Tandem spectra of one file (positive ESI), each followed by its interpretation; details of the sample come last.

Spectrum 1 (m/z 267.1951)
67.055 ... 217 [C5H7+]
79.054 ... 209 [C6H7+]
81.070 ... 302 [C6H9+]
83.086 ... 277 [C6H11+]
91.054 ... 196 [C7H7+]
93.070 ... 388 [C7H9+]
95.086 ... 237 [C7H11+]
107.086 ... 325 [C8H11+]
109.101 ... 172 [C8H13+]
119.086 ... 238 [C9H11+]
121.101 ... 683
131.086 ... 184 [C10H11+]
133.101 ... 323 [C10H13+]
135.117 ... 267 [C10H15+]
137.096 ... 377 [C9H13O+]
147.117 ... 206 [C11H15+]
151.112 ... 265 [C10H15O+]
153.091 ... 155
213.164 ... 221 [C16H21+ (loss of 3 H2O)]
231.174 ... 266 [C16H23O+ (loss of 2 H2O)]
249.185 ... 999 [C16H25O2+ (loss of H2O)]
267.196 ... 215 [C16H27O3+ (precursor)]
Result: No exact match. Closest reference: FA 18:2;O3 ([M+H-2H2O]+ 293.2111), shifted by -26.0157 (-C2H2). 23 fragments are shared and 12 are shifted. That gives C16H27O3+. The link is tentative. Retention 3.1 min.

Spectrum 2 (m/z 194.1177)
58.066 ... 163 [C3H8N+]
67.055 ... 79 [C5H7+]
69.070 ... 24 [C5H9+]
79.054 ... 45 [C6H7+]
81.034 ... 27 [C5H5O+]
81.070 ... 114 [C6H9+]
89.060 ... 38
91.054 ... 39 [C7H7+]
93.070 ... 86 [C7H9+]
95.086 ... 42 [C7H11+ (loss of C4H5NO2)]
97.065 ... 29 [C6H9O+ (loss of C5H7NO)]
105.070 ... 25 [C8H9+ (loss of C3H7NO2)]
107.049 ... 35 [C7H7O+ (loss of C4H9NO)]
107.085 ... 53 [C8H11+ (loss of C3H5NO2)]
121.101 ... 28
131.085 ... 26 [C10H11+ (loss of CH5NO2)]
133.101 ... 59 [C10H13+ (loss of CH3NO2)]
135.044 ... 541 [C8H7O2+ (loss of C3H9N)]
135.117 ... 51 [C10H15+ (loss of CHNO2)]
149.133 ... 34
159.117 ... 32
194.118 ... 999 [C11H16NO2+ (precursor)]
Result: Ion formula C11H16NO2+; adduct and structure open. Estimated probability 1.00. Retention 3.5 min.
Chance of each structure for C11H16NO2 [M]+: (4-carboxyphenyl)methyl-trimethylazanium, C[N+](C)(C)Cc1ccc(C(=O)O)cc1, p=30%; not listed, p=70%

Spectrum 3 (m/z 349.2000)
67.055 ... 64 [C5H7+]
81.070 ... 57 [C6H9+]
93.070 ... 51 [C7H9+]
95.049 ... 47 [C6H7O+]
95.086 ... 61 [C7H11+]
105.070 ... 67 [C8H9+]
107.085 ... 58 [C8H11+]
109.065 ... 51 [C7H9O+]
109.101 ... 999 [C8H13+]
121.065 ... 51 [C8H9O+]
131.086 ... 46 [C10H11+]
133.065 ... 69 [C9H9O+]
135.080 ... 102 [C9H11O+]
145.101 ... 43 [C11H13+]
149.096 ... 120 [C10H13O+]
151.075 ... 57 [C9H11O2+]
159.081 ... 47 [C11H11O+]
161.060 ... 49 [C10H9O2+]
177.091 ... 71 [C11H13O2+]
179.071 ... 97 [C10H11O3+]
331.189 ... 66 [C20H27O4+ (loss of H2O)]
349.199 ... 520 [C20H29O5+ (precursor)]
Result: Ion formula C20H29O5+; adduct and structure open. Estimated probability 1.00. Retention 3.0 min.

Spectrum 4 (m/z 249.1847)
57.034 ... 341 [C3H5O+]
71.049 ... 910 [C4H7O+]
79.054 ... 418 [C6H7+]
81.070 ... 378 [C6H9+]
93.070 ... 414 [C7H9+]
95.086 ... 432 [C7H11+]
99.081 ... 276 [C6H11O+]
107.086 ... 370 [C8H11+]
109.065 ... 539 [C7H9O+]
113.096 ... 309 [C7H13O+]
119.086 ... 321 [C9H11+]
121.101 ... 387
123.080 ... 494 [C8H11O+]
133.101 ... 334 [C10H13+]
135.117 ... 302 [C10H15+]
145.101 ... 424 [C11H13+]
159.117 ... 348 [C12H15+ (loss of C4H10O2)]
163.112 ... 755 [C11H15O+ (loss of C5H10O)]
177.128 ... 363 [C12H17O+ (loss of C4H8O)]
213.164 ... 296 [C16H21+ (loss of 2 H2O)]
231.174 ... 451 [C16H23O+ (loss of H2O)]
249.185 ... 999 [C16H25O2+ (precursor)]
Result: Ion formula C16H25O2+; adduct and structure open. Estimated probability 1.00. Retention 3.3 min.

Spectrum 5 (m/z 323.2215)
67.055 ... 538 [C5H7+]
79.054 ... 457 [C6H7+]
81.070 ... 907 [C6H9+]
91.054 ... 481 [C7H7+]
93.070 ... 762 [C7H9+]
95.086 ... 928 [C7H11+]
97.065 ... 436 [C6H9O+]
105.070 ... 469 [C8H9+]
107.086 ... 619 [C8H11+]
109.065 ... 394 [C7H9O+]
119.086 ... 789 [C9H11+]
121.101 ... 648
123.080 ... 450 [C8H11O+]
125.096 ... 414 [C8H13O+]
131.086 ... 581 [C10H11+]
133.101 ... 456 [C10H13+]
135.080 ... 542 [C9H11O+]
145.101 ... 565 [C11H13+]
147.117 ... 490 [C11H15+]
273.185 ... 616
305.211 ... 999
323.221 ... 699 [C19H31O4+ (precursor)]
Result: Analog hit: 5-(1,2,4a,5-tetramethyl-7-oxo-3,4,8,8a-tetrahydro-2H-naphthalen-1-yl)-3-methylpentanoic acid | CC1=CC(=O)CC2C1(C)CCC(C)C2(C)CCC(C)CC(=O)O | [M+H]+ | delta +1.9793 | +O -CH2. (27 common, 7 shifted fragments) Likely C19H30O4, observed as [M+H]+. Treat the relationship as a lead only. Retention 3.3 min.

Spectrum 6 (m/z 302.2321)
55.055 ... 124 [C4H7+]
67.055 ... 113 [C5H7+]
69.034 ... 94 [C4H5O+]
71.049 ... 102 [C4H7O+]
79.054 ... 79 [C6H7+]
81.070 ... 197 [C6H9+]
83.086 ... 225 [C6H11+]
93.070 ... 115 [C7H9+]
95.086 ... 146 [C7H11+]
97.101 ... 519 [C7H13+]
107.086 ... 236 [C8H11+]
119.086 ... 98 [C9H11+]
121.101 ... 129
123.080 ... 185 [C8H11O+]
125.096 ... 659 [C8H13O+]
133.101 ... 94 [C10H13+]
135.081 ... 99 [C9H11O+]
153.091 ... 85 [C9H13O2+]
171.102 ... 178 [C9H15O3+]
189.112 ... 999 [C9H17O4+]
249.185 ... 696 [C16H25O2+ (loss of 2 H2O + NH3)]
267.195 ... 133 [C16H27O3+ (loss of H2O + NH3)]
Result: Likely formula C16H28O4 ([M+NH4]+, ion C16H32NO4+). Estimated probability 0.94. Retention 3.2 min.

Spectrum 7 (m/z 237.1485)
81.070 ... 40 [C6H9+]
93.070 ... 49 [C7H9+]
95.049 ... 29 [C6H7O+]
99.044 ... 31 [C5H7O2+]
105.070 ... 28 [C8H9+]
107.085 ... 33 [C8H11+]
109.065 ... 54 [C7H9O+]
119.085 ... 36 [C9H11+]
121.065 ... 50 [C8H9O+]
131.086 ... 45 [C10H11+]
133.101 ... 29 [C10H13+]
135.081 ... 39 [C9H11O+]
137.060 ... 40 [C8H9O2+]
139.075 ... 28 [C8H11O2+ (loss of C6H10O)]
159.117 ... 248 [C12H15+ (loss of C2H6O3)]
161.096 ... 34 [C11H13O+ (loss of C3H8O2)]
163.076 ... 80 [C10H11O2+ (loss of C4H10O)]
173.133 ... 35 [C13H17+ (loss of CH2O2 + H2O)]
177.127 ... 87 [C12H17O+ (loss of C2H4O2)]
181.086 ... 125 [C10H13O3+ (loss of C4H8)]
219.138 ... 93 [C14H19O2+ (loss of H2O)]
237.149 ... 999 [C14H21O3+ (precursor)]
Result: Likely formula C14H20O3 ([M+H]+, ion C14H21O3+). Estimated probability 0.89. Retention 2.8 min.

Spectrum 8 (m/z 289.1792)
55.055 ... 184 [C4H7+]
69.034 ... 648 [C4H5O+]
69.070 ... 204 [C5H9+]
81.070 ... 223 [C6H9+]
83.049 ... 333 [C5H7O+]
83.086 ... 376 [C6H11+]
93.070 ... 347 [C7H9+]
95.086 ... 450 [C7H11+]
107.086 ... 321 [C8H11+]
109.065 ... 187 [C7H9O+]
109.101 ... 180 [C8H13+]
111.080 ... 192 [C7H11O+]
119.085 ... 209 [C9H11+]
121.065 ... 336 [C8H9O+]
133.101 ... 215 [C10H13+]
135.081 ... 380 [C9H11O+]
137.096 ... 446 [C9H13O+]
145.101 ... 178 [C11H13+]
205.123 ... 191 [C13H17O2+ (loss of C5H8O)]
231.138 ... 529 [C15H19O2+ (loss of C3H6O)]
247.169 ... 206 [C16H23O2+ (loss of C2H2O)]
289.179 ... 999 [C18H25O3+ (precursor)]
Result: Ion formula C18H25O3+; adduct and structure open. Estimated probability 0.99. Retention 3.2 min.
Chance of each structure for C18H24O3 [M+H]+: CC(C=CC1(O)C(C)=C(C2CC2)C(=O)CC1(C)C)=CC=O, p=9%; CC(=O)C=CC=C(C)C=CC1=C(C)C(=O)C(O)CC1(C)C, p=6%; Hynapene B, CC1=C(C=CC=CC(=O)O)C2C(C)CC(C)CC2CC1=O, p=5%; not listed, p=80%

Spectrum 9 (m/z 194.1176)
58.066 ... 165 [C3H8N+]
67.055 ... 34 [C5H7+]
79.054 ... 27 [C6H7+]
81.034 ... 33 [C5H5O+]
81.070 ... 55 [C6H9+]
89.060 ... 43
91.054 ... 44 [C7H7+]
93.070 ... 114 [C7H9+]
95.049 ... 29 [C6H7O+ (loss of C5H9NO)]
95.086 ... 82 [C7H11+ (loss of C4H5NO2)]
105.070 ... 34 [C8H9+ (loss of C3H7NO2)]
107.049 ... 42 [C7H7O+ (loss of C4H9NO)]
107.086 ... 60 [C8H11+ (loss of C3H5NO2)]
117.070 ... 32 [C9H9+ (loss of C2H7NO2)]
119.086 ... 108 [C9H11+ (loss of C2H5NO2)]
133.101 ... 47 [C10H13+ (loss of CH3NO2)]
135.044 ... 544 [C8H7O2+ (loss of C3H9N)]
135.080 ... 74 [C9H11O+ (loss of C2H5NO)]
135.117 ... 62 [C10H15+ (loss of CHNO2)]
137.096 ... 133 [C9H13O+ (loss of C2H3NO)]
159.117 ... 55
194.118 ... 999 [C11H16NO2+ (precursor)]
Result: Likely formula C11H15NO2 ([M+H]+, ion C11H16NO2+). Estimated probability 0.96. Retention 3.0 min.
Chance of each structure for C11H15NO2 [M+H]+: 1-(3H-1,2-benzodioxol-6-yl)-N-methylpropan-2-amine, CNC(C)Cc1ccc2c(c1)OOC2, p=10%; 3,4-Methylenedioxy-N-methylamphetamine (MDMA), CNC(C)Cc1ccc2c(c1)OCO2, p=7%; 1-(1,3-benzodioxol-4-yl)-N-methylpropan-2-amine, CNC(C)Cc1cccc2c1OCO2, p=6%; not listed, p=77%

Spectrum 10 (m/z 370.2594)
67.055 ... 425 [C5H7+]
79.054 ... 512 [C6H7+]
81.070 ... 700 [C6H9+]
91.054 ... 715 [C7H7+]
93.070 ... 652 [C7H9+]
95.086 ... 506 [C7H11+]
105.070 ... 618 [C8H9+]
107.086 ... 614 [C8H11+]
117.070 ... 854 [C9H9+]
119.086 ... 657 [C9H11+]
121.101 ... 428
129.070 ... 498 [C10H9+]
131.086 ... 999 [C10H11+]
133.101 ... 623 [C10H13+]
141.070 ... 440 [C11H9+]
143.086 ... 570 [C11H11+]
145.101 ... 696 [C11H13+]
150.078 ... 437
157.101 ... 637 [C12H13+]
159.117 ... 479 [C12H15+]
171.117 ... 502 [C13H15+]
183.117 ... 559 [C14H15+]
Result: Likely formula C20H32O5 ([M+NH4]+, ion C20H36NO5+). Estimated probability 0.98. Retention 3.1 min.

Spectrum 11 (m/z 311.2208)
67.055 ... 353 [C5H7+]
69.070 ... 297 [C5H9+]
79.054 ... 299 [C6H7+]
81.070 ... 442 [C6H9+]
93.070 ... 375 [C7H9+]
95.086 ... 452 [C7H11+]
97.101 ... 233 [C7H13+]
105.070 ... 281 [C8H9+]
107.086 ... 579 [C8H11+]
109.101 ... 332 [C8H13+]
119.086 ... 309 [C9H11+]
121.101 ... 317
123.080 ... 233 [C8H11O+]
125.096 ... 290 [C8H13O+]
133.101 ... 388 [C10H13+]
135.117 ... 220 [C10H15+]
145.101 ... 278 [C11H13+]
147.117 ... 256 [C11H15+]
149.096 ... 345 [C10H13O+]
159.117 ... 240 [C12H15+]
275.200 ... 999 [C18H27O2+ (loss of 2 H2O)]
293.211 ... 763 [C18H29O3+ (loss of H2O)]
Result: Ion formula C18H31O4+; adduct and structure open. Likely class: Fatty Acyls. Estimated probability 1.00. Retention 3.4 min.

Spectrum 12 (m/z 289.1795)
81.070 ... 450 [C6H9+]
83.049 ... 336 [C5H7O+]
85.029 ... 369 [C4H5O2+]
93.070 ... 324 [C7H9+]
95.086 ... 448 [C7H11+]
105.070 ... 390 [C8H9+]
107.086 ... 414 [C8H11+]
109.065 ... 581 [C7H9O+]
119.086 ... 361 [C9H11+]
125.096 ... 355 [C8H13O+]
131.086 ... 383 [C10H11+]
133.101 ... 538 [C10H13+]
135.081 ... 492 [C9H11O+]
145.101 ... 310 [C11H13+]
147.081 ... 318 [C10H11O+]
161.096 ... 288 [C11H13O+]
169.101 ... 266 [C13H13+]
173.097 ... 297 [C12H13O+]
203.127 ... 419
211.132 ... 549 [C12H19O3+ (loss of C6H6)]
226.181 ... 475
289.179 ... 999 [C18H25O3+ (precursor)]
Result: Ion formula C18H25O3+; adduct and structure open. Estimated probability 0.99. Retention 3.0 min.

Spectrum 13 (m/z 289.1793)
81.070 ... 100 [C6H9+]
95.049 ... 221 [C6H7O+]
107.086 ... 58 [C8H11+]
109.065 ... 999 [C7H9O+]
109.101 ... 223 [C8H13+]
119.086 ... 252 [C9H11+]
133.101 ... 80 [C10H13+]
135.080 ... 91 [C9H11O+]
137.060 ... 359 [C8H9O2+]
137.096 ... 127 [C9H13O+]
145.101 ... 80 [C11H13+]
147.081 ... 72 [C10H11O+]
151.075 ... 129 [C9H11O2+]
161.096 ... 71 [C11H13O+]
173.096 ... 127 [C12H13O+]
179.107 ... 225 [C11H15O2+]
187.112 ... 65 [C13H15O+]
215.107 ... 119 [C14H15O2+ (loss of C4H10O)]
229.159 ... 64 [C16H21O+ (loss of C2H4O2)]
233.117 ... 311 [C14H17O3+ (loss of C4H8)]
271.169 ... 143 [C18H23O2+ (loss of H2O)]
289.180 ... 406 [C18H25O3+ (precursor)]
Result: Ion formula C18H25O3+; adduct and structure open. Estimated probability 1.00. Retention 2.8 min.

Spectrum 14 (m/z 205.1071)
56.965 ... 19
59.050 ... 999 [C3H7O+]
60.053 ... 14
69.034 ... 174 [C4H5O+]
87.044 ... 768 [C4H7O2+]
91.054 ... 20
101.060 ... 656 [C5H9O2+]
102.063 ... 14
105.055 ... 62 [C4H9O3+]
105.070 ... 20
109.065 ... 15
113.963 ... 24
117.070 ... 17
119.070 ... 346 [C5H11O3+ (loss of C4H6O2)]
121.101 ... 15
131.086 ... 47
145.101 ... 57
147.117 ... 15
159.117 ... 23
163.112 ... 17
173.096 ... 13
Result: Likely formula C9H16O5 ([M+H]+, ion C9H17O5+). Estimated probability 0.98. Retention 3.0 min.
Chance of each structure for C9H16O5 [M+H]+: [(2R)-4-methoxy-4-oxobutan-2-yl] (3R)-3-hydroxybutanoate, COC(=O)CC(C)OC(=O)CC(C)O (in silico), p=11%; not listed, p=89%

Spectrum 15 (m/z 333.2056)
67.055 ... 371 [C5H7+]
69.070 ... 262 [C5H9+]
79.055 ... 252 [C6H7+]
81.070 ... 535 [C6H9+]
91.054 ... 318 [C7H7+]
93.070 ... 422 [C7H9+]
95.086 ... 631 [C7H11+]
107.086 ... 439 [C8H11+]
109.065 ... 356 [C7H9O+]
109.101 ... 575 [C8H13+]
119.086 ... 368 [C9H11+]
121.065 ... 282 [C8H9O+]
121.101 ... 318
123.081 ... 300 [C8H11O+]
131.086 ... 380 [C10H11+]
133.101 ... 318 [C10H13+]
135.081 ... 387 [C9H11O+]
145.101 ... 366 [C11H13+]
149.096 ... 253 [C10H13O+]
279.232 ... 257
315.194 ... 781 [C20H27O3+ (loss of H2O)]
333.204 ... 999 [C20H29O4+ (precursor)]
Result: Ion formula C20H29O4+; adduct and structure open. Estimated probability 1.00. Retention 3.1 min.

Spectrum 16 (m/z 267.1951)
55.018 ... 284 [C3H3O+]
55.055 ... 205 [C4H7+]
67.055 ... 215 [C5H7+]
69.070 ... 143 [C5H9+]
79.054 ... 195 [C6H7+]
81.070 ... 302 [C6H9+]
93.070 ... 240 [C7H9+]
95.086 ... 281 [C7H11+]
97.101 ... 193 [C7H13+]
105.070 ... 195 [C8H9+]
107.086 ... 235 [C8H11+]
109.101 ... 140 [C8H13+]
119.086 ... 200 [C9H11+]
121.101 ... 176
123.080 ... 405 [C8H11O+]
125.096 ... 999 [C8H13O+]
133.101 ... 211 [C10H13+]
147.117 ... 145 [C11H15+]
151.075 ... 222
231.174 ... 262 [C16H23O+ (loss of 2 H2O)]
249.185 ... 660 [C16H25O2+ (loss of H2O)]
267.195 ... 301 [C16H27O3+ (precursor)]
Result: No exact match. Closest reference: FA 18:2;O3 ([M+H-2H2O]+ 293.2111), shifted by -26.0157 (-C2H2). (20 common, 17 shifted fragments) Ion formula C16H27O3+. The link is tentative. Retention 3.5 min.

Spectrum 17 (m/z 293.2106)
67.055 ... 528 [C5H7+]
69.070 ... 410 [C5H9+]
79.054 ... 598 [C6H7+]
81.070 ... 716 [C6H9+]
91.054 ... 847 [C7H7+]
93.070 ... 881 [C7H9+]
95.049 ... 523 [C6H7O+]
95.086 ... 760 [C7H11+]
99.044 ... 770 [C5H7O2+]
105.070 ... 615 [C8H9+]
107.086 ... 625 [C8H11+]
109.065 ... 388 [C7H9O+]
113.060 ... 382 [C6H9O2+]
119.086 ... 999 [C9H11+]
121.101 ... 685
131.086 ... 800 [C10H11+]
133.101 ... 893 [C10H13+]
135.080 ... 396 [C9H11O+]
145.101 ... 347 [C11H13+]
147.117 ... 522 [C11H15+]
275.200 ... 806 [C18H27O2+ (loss of H2O)]
293.211 ... 333 [C18H29O3+ (precursor)]
Result: Ion formula C18H29O3+; adduct and structure open. Estimated probability 1.00. Retention 3.1 min.

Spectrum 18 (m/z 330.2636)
55.055 ... 150 [C4H7+]
67.055 ... 185 [C5H7+]
69.070 ... 163 [C5H9+]
81.070 ... 358 [C6H9+]
83.086 ... 234 [C6H11+]
93.070 ... 357 [C7H9+]
95.049 ... 224 [C6H7O+]
95.086 ... 459 [C7H11+]
105.070 ... 172 [C8H9+]
107.086 ... 213 [C8H11+]
109.065 ... 213 [C7H9O+]
109.101 ... 221 [C8H13+]
111.081 ... 156 [C7H11O+]
119.086 ... 230 [C9H11+]
121.101 ... 231
123.080 ... 185 [C8H11O+]
131.085 ... 148 [C10H11+]
133.101 ... 180 [C10H13+]
137.096 ... 371 [C9H13O+]
221.191 ... 193 [C15H25O+]
249.185 ... 306 [C16H25O2+ (loss of C2H11NO2)]
267.195 ... 999 [C16H27O3+ (loss of C2H9NO)]
Result: Likely formula C18H32O4 ([M+NH4]+, ion C18H36NO4+). Estimated probability 0.96. Retention 3.2 min.

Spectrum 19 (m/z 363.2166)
79.055 ... 160 [C6H7+]
81.070 ... 298 [C6H9+]
83.049 ... 119 [C5H7O+]
93.070 ... 181 [C7H9+]
95.049 ... 125 [C6H7O+]
95.086 ... 202 [C7H11+]
105.070 ... 200 [C8H9+]
107.049 ... 124 [C7H7O+]
107.086 ... 140 [C8H11+]
109.065 ... 230 [C7H9O+]
109.101 ... 122 [C8H13+]
119.086 ... 144 [C9H11+]
121.065 ... 160 [C8H9O+]
121.101 ... 147
123.080 ... 144 [C8H11O+]
133.101 ... 138 [C10H13+]
135.080 ... 125 [C9H11O+]
151.075 ... 115 [C9H11O2+]
161.096 ... 132 [C11H13O+]
162.056 ... 110
194.048 ... 201
363.215 ... 999 [C21H31O5+ (precursor)]
Result: Ion formula C21H31O5+; adduct and structure open. Estimated probability 1.00. Retention 3.1 min.

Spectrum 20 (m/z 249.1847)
67.055 ... 300 [C5H7+]
79.055 ... 305 [C6H7+]
81.070 ... 481 [C6H9+]
91.054 ... 199 [C7H7+]
93.070 ... 500 [C7H9+]
95.086 ... 499 [C7H11+]
105.070 ... 276 [C8H9+]
107.086 ... 405 [C8H11+]
109.065 ... 225 [C7H9O+]
109.101 ... 230 [C8H13+]
119.085 ... 320 [C9H11+]
121.101 ... 456
123.081 ... 218 [C8H11O+]
133.065 ... 204 [C9H9O+]
133.101 ... 396 [C10H13+]
135.117 ... 242 [C10H15+]
137.096 ... 249 [C9H13O+]
147.117 ... 264 [C11H15+]
189.164 ... 215 [C14H21+ (loss of C2H4O2)]
213.164 ... 203 [C16H21+ (loss of 2 H2O)]
231.174 ... 304 [C16H23O+ (loss of H2O)]
249.185 ... 999 [C16H25O2+ (precursor)]
Result: Ion formula C16H25O2+; adduct and structure open. Estimated probability 1.00. Retention 3.5 min.

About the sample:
Source given for the study: environmental samples
MS platform: Q Exactive
Preparation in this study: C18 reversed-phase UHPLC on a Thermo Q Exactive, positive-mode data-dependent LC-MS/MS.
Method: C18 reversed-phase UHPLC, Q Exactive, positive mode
Dataset: EMP 500 Metabolomics
